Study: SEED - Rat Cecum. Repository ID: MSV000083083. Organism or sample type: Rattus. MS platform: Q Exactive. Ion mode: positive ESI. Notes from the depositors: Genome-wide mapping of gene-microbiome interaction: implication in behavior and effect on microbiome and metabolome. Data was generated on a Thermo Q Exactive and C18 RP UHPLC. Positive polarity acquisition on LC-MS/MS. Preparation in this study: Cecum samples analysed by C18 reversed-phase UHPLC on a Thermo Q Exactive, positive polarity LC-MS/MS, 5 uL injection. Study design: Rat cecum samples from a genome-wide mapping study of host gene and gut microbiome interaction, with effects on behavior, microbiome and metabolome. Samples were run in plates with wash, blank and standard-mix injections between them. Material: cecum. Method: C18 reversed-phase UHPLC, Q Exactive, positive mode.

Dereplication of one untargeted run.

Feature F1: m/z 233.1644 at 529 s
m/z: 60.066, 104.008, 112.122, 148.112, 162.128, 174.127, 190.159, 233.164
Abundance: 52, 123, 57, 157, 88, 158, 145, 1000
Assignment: Ion formula C14H21N2O+; adduct and structure open. Estimated probability 0.97.
Peak formulas, by exact mass: m/z 148.112 C10H14N+ loss of C4H7NO | m/z 162.128 C11H16N+ loss of C3H5NO | m/z 174.127 C12H16N+ loss of C2H5NO | m/z 190.159 C13H20N+ loss of HNCO | m/z 233.164 C14H21N2O+ precursor

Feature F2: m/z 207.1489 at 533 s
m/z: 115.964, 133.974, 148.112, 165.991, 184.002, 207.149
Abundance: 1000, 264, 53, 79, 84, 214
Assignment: No annotation.

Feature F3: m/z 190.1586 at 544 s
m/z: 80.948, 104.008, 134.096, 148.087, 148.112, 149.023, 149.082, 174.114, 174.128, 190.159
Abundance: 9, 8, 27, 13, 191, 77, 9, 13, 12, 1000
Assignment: Ion formula C13H20N+; adduct and structure open. Estimated probability 1.00.
Peak formulas, by exact mass: m/z 134.096 C9H12N+ loss of C4H8 | m/z 148.112 C10H14N+ loss of C3H6 | m/z 174.128 C12H16N+ loss of CH4 | m/z 190.159 C13H20N+ precursor

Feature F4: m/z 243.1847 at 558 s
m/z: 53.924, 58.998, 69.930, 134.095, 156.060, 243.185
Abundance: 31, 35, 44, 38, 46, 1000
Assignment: Not annotated.

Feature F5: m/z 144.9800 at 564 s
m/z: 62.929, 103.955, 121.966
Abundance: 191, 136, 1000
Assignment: Not annotated.

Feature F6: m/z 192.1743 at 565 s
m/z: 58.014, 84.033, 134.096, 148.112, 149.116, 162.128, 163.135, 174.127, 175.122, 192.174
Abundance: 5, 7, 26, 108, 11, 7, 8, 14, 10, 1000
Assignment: Ion formula C13H22N+; adduct and structure open. Estimated probability 1.00.
Peak formulas, by exact mass: m/z 134.096 C9H12N+ loss of C4H10 | m/z 148.112 C10H14N+ loss of C3H8 | m/z 162.128 C11H16N+ loss of C2H6 | m/z 192.174 C13H22N+ precursor

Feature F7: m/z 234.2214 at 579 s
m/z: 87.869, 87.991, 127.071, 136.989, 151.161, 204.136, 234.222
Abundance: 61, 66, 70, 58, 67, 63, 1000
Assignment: Unassigned.

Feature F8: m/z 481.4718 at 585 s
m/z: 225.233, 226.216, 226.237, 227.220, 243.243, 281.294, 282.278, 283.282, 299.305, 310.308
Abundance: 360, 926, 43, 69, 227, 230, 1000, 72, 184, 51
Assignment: C30H61N2O2+; most likely C30H60N2O2 as [M+H]+. No structure assigned. Estimated probability 0.97.
Peak formulas, by exact mass: m/z 225.233 C14H29N2+ | m/z 226.216 C14H28NO+ | m/z 243.243 C14H31N2O+ | m/z 281.294 C18H37N2+ | m/z 282.278 C18H36NO+ | m/z 299.305 C18H39N2O+
Structure candidates for C30H60N2O2 [M+H]+, most likely first: CCCCCCCCCCCCCCCC(=O)NCCNC(=O)CCCCCCCCCCC (in silico): 18% | other: 82%
